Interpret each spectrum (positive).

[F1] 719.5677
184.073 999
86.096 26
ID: Ion C39H80N2O7P+, likely [M+H]+ of C39H79N2O7P; structure open. Estimated probability 0.91. It comes off at 15.7 min. CE 27.5.

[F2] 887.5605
627.533 999 C41H71O4+
95.085 395 C7H11+
81.070 339 C6H9+
121.101 283 C9H13+
67.054 269 C5H7+
109.101 218 C8H13+
93.070 216 C7H9+
83.086 214 C6H11+
107.086 206 C8H11+
135.117 178 C10H15+
69.070 175 C5H9+
163.148 143 C12H19+
265.252 142 C18H33O+
184.073 130
97.101 119 C7H13+
79.054 116 C6H7+
339.289 95 C21H39O3+
702.546 93
149.132 58 C11H17+
119.085 55 C9H11+
323.256 55
105.070 54 C8H9+
57.070 50 C4H9+
91.054 49 C7H7+
177.164 49 C13H21+
71.086 48 C5H11+
111.117 48 C8H15+
345.280 43
289.253 43
55.055 40 C4H7+
123.117 39
309.278 37
131.086 36
271.242 36
145.101 36
175.147 36
ID: Ion C47H84O13P+, likely [M+H]+ of C47H83O13P; structure open. Likely class: Glycerophospholipids. Estimated probability 0.94. It comes off at 15.7 min. CE 27.5.

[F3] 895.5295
283.018 999 C6H13NaO9P+
635.504 84 C42H67O4+
327.289 60 C20H39O3+
184.073 53
613.520 50 C40H69O4+
ID: Ion C46H81NaO13P+, likely [M+Na]+ of C46H81O13P; structure open. Likely class: Glycerophospholipids. Estimated probability 0.95. It comes off at 15.7 min. CE 27.5.

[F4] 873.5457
327.289 999 C20H39O3+
613.518 400 C40H69O4+
95.085 331 C7H11+
57.070 268 C4H9+
81.070 231 C6H9+
71.086 229 C5H11+
119.086 182 C9H11+
91.054 180 C7H7+
109.101 172 C8H13+
203.180 171 C15H23+
83.085 158 C6H11+
97.101 153 C7H13+
105.070 149 C8H9+
67.054 148 C5H7+
85.101 125 C6H13+
133.101 125 C10H13+
184.073 120
269.226 114 C20H29+
123.117 103 C9H15+
79.054 102 C6H7+
253.251 94
93.070 94 C7H9+
147.116 86 C11H15+
121.101 82 C9H13+
69.070 81 C5H9+
131.085 75 C10H11+
107.085 75 C8H11+
381.298 73 C23H41O4+
146.981 46
161.132 39
171.116 37
117.069 34
327.249 33
264.268 33
135.116 30
265.270 30
ID: Ion C46H82O13P+, likely [M+H]+ of C46H81O13P; structure open. Likely class: Glycerophospholipids. Estimated probability 0.94. It comes off at 15.7 min. CE 27.5.

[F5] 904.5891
627.533 999 C41H71O4+
95.085 178 C7H11+
81.070 138 C6H9+
121.101 126 C9H13+
109.101 110 C8H13+
93.070 101 C7H9+
67.054 96 C5H7+
83.086 96 C6H11+
107.085 92 C8H11+
69.070 81 C5H9+
135.116 76 C10H15+
97.101 70 C7H13+
265.252 66 C18H33O+
163.148 63 C12H19+
146.981 60
339.288 59 C21H39O3+
721.514 58 C42H74O7P+
149.132 58 C11H17+
79.054 51 C6H7+
123.117 41 C9H15+
119.085 39
628.534 36
57.070 36
177.163 35
86.096 34
105.070 34
71.086 32
55.055 32
111.117 32
91.054 32
289.251 28
247.241 27
131.085 27
133.101 26
ID: Ion C47H87NO13P+, likely [M+NH4]+ of C47H83O13P; structure open. Estimated probability 0.93. It comes off at 15.7 min. CE 27.5.

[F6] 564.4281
120.995 999 C3H5O3S+
193.016 279 C6H9O5S+
102.985 94 C3H3O2S+
71.086 83 C5H11+
57.070 82 C4H9+
85.101 76 C6H13+
211.027 68 C6H11O6S+
97.101 56 C7H13+
111.117 38
139.006 35
83.085 22
ID: Ion C30H62NO6S+, likely [M+NH4]+ of C30H58O6S; structure open. Estimated probability 0.96. It comes off at 15.7 min. CE 27.5.
Chance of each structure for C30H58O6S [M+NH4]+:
- Propanoic acid, 3,3'-sulfonylbis-, didodecyl ester, CCCCCCCCCCCCOC(=O)CCS(=O)(=O)CCC(=O)OCCCCCCCCCCCC, p=17%
- CCCCCCCCCCC(C)OC(=O)CCS(=O)(=O)CCC(=O)OC(C)CCCCCCCCCC (in silico), p=3%
- none of these, p=80%

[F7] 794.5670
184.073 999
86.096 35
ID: Ion formula C45H81NO8P+; adduct and structure open. Estimated probability 0.97. It comes off at 15.7 min. CE 27.5.

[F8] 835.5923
184.073 999
185.077 248
186.077 136
695.498 54 C40H72O7P+
164.008 48
86.096 47 C5H12N+
120.966 34
88.112 27
114.055 24
95.085 21
ID: Ion formula C47H84N2O8P+; adduct and structure open. Another ion of the same compound would help confirm this. Estimated probability 0.93. It comes off at 15.7 min. CE 27.5.

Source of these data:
Acquired on: Thermo Q Exactive Orbitrap
Study design: Heart lipidomics of wild type and CHCHD10 S55L heterozygous knock-in mice fed a control or high fat diet from in utero until 75 days. The study tests how high fat diet alters the heart lipid profile in mutant versus wild type mice.
Method: positive mode
Run type: pooled QC
This injection: treatment: Control Diet; genotype: WT; material: Heart
Title: Effect of high fat diet on heart lipidome in CHCHD10 mutant mice
